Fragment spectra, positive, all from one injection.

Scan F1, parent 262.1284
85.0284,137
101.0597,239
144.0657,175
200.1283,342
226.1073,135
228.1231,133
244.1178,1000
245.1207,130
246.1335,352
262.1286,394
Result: Ion formula C11H20NO6+; adduct and structure open. Class: Carboxylic acids and derivatives. Retention 0.3 min.
Assigned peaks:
- 262.1286 precursor
- 244.1178 C11H18NO5+ (loss of H2O)
- 226.1073 C11H16NO4+ (loss of 2 H2O)
- 200.1283 C10H18NO3+ (loss of CH2O3)
- 144.0657 C6H10NO3+
- 101.0597 C5H9O2+
- 85.0284 C4H5O2+

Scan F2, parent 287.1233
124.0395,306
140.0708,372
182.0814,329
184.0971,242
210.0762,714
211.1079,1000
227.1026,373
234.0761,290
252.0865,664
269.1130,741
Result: Ion formula C12H19N2O6+; adduct and structure open. Class: Carboxylic acids and derivatives. Retention 0.4 min.
Assigned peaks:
- 269.1130 C12H17N2O5+ (loss of H2O)
- 252.0865 C12H14NO5+ (loss of H2O + NH3)
- 234.0761 C12H12NO4+ (loss of 2 H2O + NH3)
- 227.1026 C10H15N2O4+ (loss of C2H4O2)
- 211.1079 C10H15N2O3+ (loss of C2H4O3)
- 210.0762 C10H12NO4+ (loss of C2H7NO2)
- 184.0971 C9H14NO3+
- 182.0814 C9H12NO3+
- 140.0708 C7H10NO2+
- 124.0395 C6H6NO2+

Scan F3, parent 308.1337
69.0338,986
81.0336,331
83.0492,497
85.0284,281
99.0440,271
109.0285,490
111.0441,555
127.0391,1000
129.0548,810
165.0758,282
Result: Likely formula C12H18O8 ([M+NH4]+, ion C12H22NO8+). Retention 0.5 min.
Assigned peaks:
- 165.0758 C6H13O5+
- 129.0548 C6H9O3+
- 127.0391 C6H7O3+
- 111.0441 C6H7O2+
- 109.0285 C6H5O2+
- 99.0440 C5H7O2+
- 85.0284 C4H5O2+
- 83.0492 C5H7O+
- 81.0336 C5H5O+
- 69.0338 C4H5O+

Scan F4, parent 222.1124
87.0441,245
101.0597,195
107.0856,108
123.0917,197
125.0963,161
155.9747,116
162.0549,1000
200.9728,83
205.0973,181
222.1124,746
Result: Ion formula C12H16NO3+; adduct and structure open. Retention 0.5 min.
Assigned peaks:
- 222.1124 precursor
- 162.0549 C9H8NO2+ (loss of C3H8O)
- 125.0963 C8H13O+ (loss of C4H3NO2)
- 107.0856 C8H11+
- 101.0597 C5H9O2+
- 87.0441 C4H7O2+

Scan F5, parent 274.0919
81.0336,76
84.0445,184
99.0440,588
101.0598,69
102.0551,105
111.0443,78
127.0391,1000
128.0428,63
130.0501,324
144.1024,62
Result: Likely formula C11H15NO7 ([M+H]+, ion C11H16NO7+). Class: Carboxylic acids and derivatives. Retention 0.5 min.
Assigned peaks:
- 144.1024 C7H14NO2+
- 130.0501 C5H8NO3+
- 127.0391 C6H7O3+
- 111.0443 C6H7O2+
- 102.0551 C4H8NO2+
- 101.0598 C5H9O2+
- 99.0440 C5H7O2+
- 84.0445 C4H6NO+
- 81.0336 C5H5O+

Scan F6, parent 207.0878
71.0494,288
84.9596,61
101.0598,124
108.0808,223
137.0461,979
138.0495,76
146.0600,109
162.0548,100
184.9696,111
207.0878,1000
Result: Likely formula C9H10N4O2 ([M+H]+, ion C9H11N4O2+). Retention 0.5 min.
Assigned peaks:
- 207.0878 precursor
- 137.0461 C5H5N4O+ (loss of C4H6O)
- 108.0808 C7H10N+ (loss of C2HN3O2)
- 101.0598 C5H9O2+
- 71.0494 C4H7O+

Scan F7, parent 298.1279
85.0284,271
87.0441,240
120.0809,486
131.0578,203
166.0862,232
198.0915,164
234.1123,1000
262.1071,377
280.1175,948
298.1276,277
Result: Likely formula C14H19NO6 ([M+H]+, ion C14H20NO6+). Class: Carboxylic acids and derivatives. Retention 0.6 min.
Chance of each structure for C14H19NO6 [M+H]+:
- 24% O=C(O)C(Cc1ccccc1)NCC1(O)OCC(O)C1O
- 19% O=C(O)C(Cc1ccccc1)NCC(=O)C(O)C(O)CO
- 57% something else
Assigned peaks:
- 298.1276 precursor
- 280.1175 C14H18NO5+ (loss of H2O)
- 262.1071 C14H16NO4+ (loss of 2 H2O)
- 234.1123 C13H16NO3+ (loss of CH2O2 + H2O)
- 198.0915 C13H12NO+
- 166.0862 C9H12NO2+
- 120.0809 C8H10N+
- 87.0441 C4H7O2+
- 85.0284 C4H5O2+

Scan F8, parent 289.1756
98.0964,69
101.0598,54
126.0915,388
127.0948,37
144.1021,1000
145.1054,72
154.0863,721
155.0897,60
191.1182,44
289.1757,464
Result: Likely formula C13H24N2O5 ([M+H]+, ion C13H25N2O5+). Class: Carboxylic acids and derivatives. Retention 0.6 min.
Assigned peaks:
- 289.1757 precursor
- 191.1182 C11H15N2O+ (loss of C2H10O4)
- 154.0863 C8H12NO2+
- 144.1021 C7H14NO2+
- 126.0915 C7H12NO+
- 101.0598 C5H9O2+
- 98.0964 C6H12N+

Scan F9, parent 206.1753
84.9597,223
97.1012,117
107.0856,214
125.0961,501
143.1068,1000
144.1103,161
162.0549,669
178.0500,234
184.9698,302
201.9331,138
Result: Likely formula C10H20O3 ([M+NH4]+, ion C10H24NO3+). Retention 0.9 min.
Assigned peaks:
- 143.1068 C8H15O2+ (loss of C2H9NO)
- 125.0961 C8H13O+ (loss of C2H11NO2)
- 107.0856 C8H11+ (loss of C2H13NO3)
- 97.1012 C7H13+

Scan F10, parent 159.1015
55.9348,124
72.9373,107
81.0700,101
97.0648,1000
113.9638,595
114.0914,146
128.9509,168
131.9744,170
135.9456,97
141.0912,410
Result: Likely formula C8H14O3 ([M+H]+, ion C8H15O3+). Retention 1.1 min.
Assigned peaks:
- 141.0912 C8H13O2+ (loss of H2O)
- 97.0648 C6H9O+ (loss of C2H6O2)
- 81.0700 C6H9+ (loss of C2H6O3)

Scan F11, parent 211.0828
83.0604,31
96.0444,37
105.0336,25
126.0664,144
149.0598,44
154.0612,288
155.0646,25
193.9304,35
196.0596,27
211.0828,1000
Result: Likely formula C8H10N4O3 ([M+H]+, ion C8H11N4O3+). Class: Imidazopyrimidines. Retention 1.3 min.
Chance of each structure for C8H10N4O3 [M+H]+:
- 41% 1,3,7-trimethyluric acid, Cn1c(=O)c2c(nc(O)n2C)n(C)c1=O
- 12% 1,7,9-trimethyl-3H-purine-2,6,8-trione, Cn1c(=O)[nH]c2c(c1=O)n(C)c(=O)n2C
- 10% 1,3,9-trimethyluric acid, Cn1c(=O)c2[nH]c(=O)n(C)c2n(C)c1=O
- 37% something else
Assigned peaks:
- 211.0828 precursor
- 154.0612 C6H8N3O2+ (loss of C2H3NO)
- 126.0664 C5H8N3O+ (loss of C3H3NO2)
- 96.0444 C5H6NO+
- 83.0604 C4H7N2+

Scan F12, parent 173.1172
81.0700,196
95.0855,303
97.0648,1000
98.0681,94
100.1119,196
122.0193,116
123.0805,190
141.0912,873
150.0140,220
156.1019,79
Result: Likely formula C9H16O3 ([M+H]+, ion C9H17O3+). Retention 2.2 min.
Assigned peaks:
- 141.0912 C8H13O2+ (loss of CH4O)
- 123.0805 C8H11O+ (loss of CH6O2)
- 97.0648 C6H9O+ (loss of C3H8O2)
- 95.0855 C7H11+ (loss of C2H6O3)
- 81.0700 C6H9+ (loss of C3H8O3)

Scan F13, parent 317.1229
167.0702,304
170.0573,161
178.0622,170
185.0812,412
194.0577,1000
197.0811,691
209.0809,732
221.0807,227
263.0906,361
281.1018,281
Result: Likely formula C14H20O8 ([M+H]+, ion C14H21O8+). Retention 2.2 min.
Assigned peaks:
- 281.1018 C14H17O6+ (loss of 2 H2O)
- 263.0906 C14H15O5+ (loss of 3 H2O)
- 221.0807 C12H13O4+ (loss of C2H8O4)
- 209.0809 C11H13O4+
- 197.0811 C10H13O4+
- 194.0577 C10H10O4+•
- 185.0812 C9H13O4+
- 178.0622 C10H10O3+•
- 170.0573 C8H10O4+•
- 167.0702 C9H11O3+

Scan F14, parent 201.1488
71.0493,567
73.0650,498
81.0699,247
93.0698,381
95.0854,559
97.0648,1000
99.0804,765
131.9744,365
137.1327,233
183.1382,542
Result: Ion formula C11H21O3+; adduct and structure open. Retention 2.3 min.
Assigned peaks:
- 183.1382 C11H19O2+ (loss of H2O)
- 137.1327 C10H17+ (loss of CH2O2 + H2O)
- 99.0804 C6H11O+
- 97.0648 C6H9O+
- 95.0854 C7H11+
- 93.0698 C7H9+
- 81.0699 C6H9+
- 73.0650 C4H9O+
- 71.0493 C4H7O+

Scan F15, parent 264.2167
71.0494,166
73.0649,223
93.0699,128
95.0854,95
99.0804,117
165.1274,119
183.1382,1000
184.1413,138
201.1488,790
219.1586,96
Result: Ion formula C13H30NO4+; adduct and structure open. Retention 2.3 min.
Assigned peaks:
- 219.1586 C11H23O4+ (loss of C2H7N)
- 201.1488 C11H21O3+ (loss of C2H9NO)
- 183.1382 C11H19O2+ (loss of C2H11NO2)
- 165.1274 C11H17O+ (loss of C2H13NO3)
- 99.0804 C6H11O+
- 95.0854 C7H11+
- 93.0699 C7H9+
- 73.0649 C4H9O+
- 71.0494 C4H7O+

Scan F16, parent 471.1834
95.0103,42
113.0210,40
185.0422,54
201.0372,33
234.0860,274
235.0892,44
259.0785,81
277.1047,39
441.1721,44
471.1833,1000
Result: Likely formula C20H32O11 ([M+Na]+, ion C20H32NaO11+). Class: Benzene and substituted derivatives. Retention 2.4 min.
Chance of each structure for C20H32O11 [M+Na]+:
- 19% COc1cc(CCCO)cc(OC)c1OC(CO)COC1OC(CO)C(O)C(O)C1O (in silico)
- 13% COc1cc(OC(CO)COC2OC(CO)C(O)C(O)C2O)c(OC)cc1CCCO
- 68% something else
Assigned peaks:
- 471.1833 precursor
- 441.1721 C19H30NaO10+ (loss of CH2O)
- 277.1047 C13H18NaO5+
- 259.0785 C9H16NaO7+
- 234.0860 C11H15NaO4+•
- 201.0372 C6H10NaO6+
- 185.0422 C6H10NaO5+
- 113.0210 C3H6NaO3+
- 95.0103 C3H4NaO2+

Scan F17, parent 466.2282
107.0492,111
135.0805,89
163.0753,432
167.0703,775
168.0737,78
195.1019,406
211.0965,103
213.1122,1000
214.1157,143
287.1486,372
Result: Likely formula C20H32O11 ([M+NH4]+, ion C20H36NO11+). Retention 2.4 min.
Chance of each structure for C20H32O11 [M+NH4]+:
- 14% COc1cc(CCCO)cc(OC)c1OC(CO)COC1OC(CO)C(O)C(O)C1O (in silico)
- 6% COc1cc(OC(CO)COC2OC(CO)C(O)C(O)C2O)c(OC)cc1CCCO
- 80% something else
Assigned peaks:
- 287.1486 C14H23O6+
- 213.1122 C11H17O4+
- 211.0965 C11H15O4+
- 195.1019 C11H15O3+
- 167.0703 C9H11O3+
- 163.0753 C10H11O2+
- 135.0805 C9H11O+
- 107.0492 C7H7O+

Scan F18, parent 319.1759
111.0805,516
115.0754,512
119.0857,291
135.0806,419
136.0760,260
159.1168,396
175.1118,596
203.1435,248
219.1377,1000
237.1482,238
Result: Likely formula C15H26O7 ([M+H]+, ion C15H27O7+). Retention 2.5 min.
Assigned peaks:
- 237.1482 C14H21O3+ (loss of CH6O4)
- 219.1377 C14H19O2+
- 203.1435 C14H19O+
- 175.1118 C12H15O+
- 159.1168 C12H15+
- 135.0806 C9H11O+
- 119.0857 C9H11+
- 115.0754 C6H11O2+
- 111.0805 C7H11O+

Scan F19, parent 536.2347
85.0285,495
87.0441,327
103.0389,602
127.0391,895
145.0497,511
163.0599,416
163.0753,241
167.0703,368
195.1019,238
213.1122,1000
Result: Likely formula C23H34O13 ([M+NH4]+, ion C23H38NO13+). Retention 2.6 min.
Assigned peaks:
- 213.1122 C11H17O4+
- 195.1019 C11H15O3+
- 167.0703 C9H11O3+
- 163.0753 C10H11O2+
- 163.0599 C6H11O5+
- 145.0497 C6H9O4+
- 127.0391 C6H7O3+
- 103.0389 C4H7O3+
- 87.0441 C4H7O2+
- 85.0285 C4H5O2+

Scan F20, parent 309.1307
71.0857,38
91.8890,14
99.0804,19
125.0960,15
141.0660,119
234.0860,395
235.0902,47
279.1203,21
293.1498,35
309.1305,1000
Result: Likely formula C14H22O6 ([M+Na]+, ion C14H22NaO6+). Class: Benzene and substituted derivatives. Retention 2.6 min.
Chance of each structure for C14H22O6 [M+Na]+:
- 30% COc1cc(CCCO)cc(OC)c1OC(CO)CO
- 70% something else
Assigned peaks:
- 309.1305 precursor
- 279.1203 C13H20NaO5+ (loss of CH2O)
- 234.0860 C11H15NaO4+•
- 99.0804 C6H11O+
- 71.0857 C5H11+

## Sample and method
Organism or sample type: Homo sapiens
MS platform: Q Exactive
Preparation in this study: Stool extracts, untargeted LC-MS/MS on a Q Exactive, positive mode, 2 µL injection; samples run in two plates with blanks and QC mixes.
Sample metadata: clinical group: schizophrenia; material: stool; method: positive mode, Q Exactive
Data set: Schizophrenia and aging study
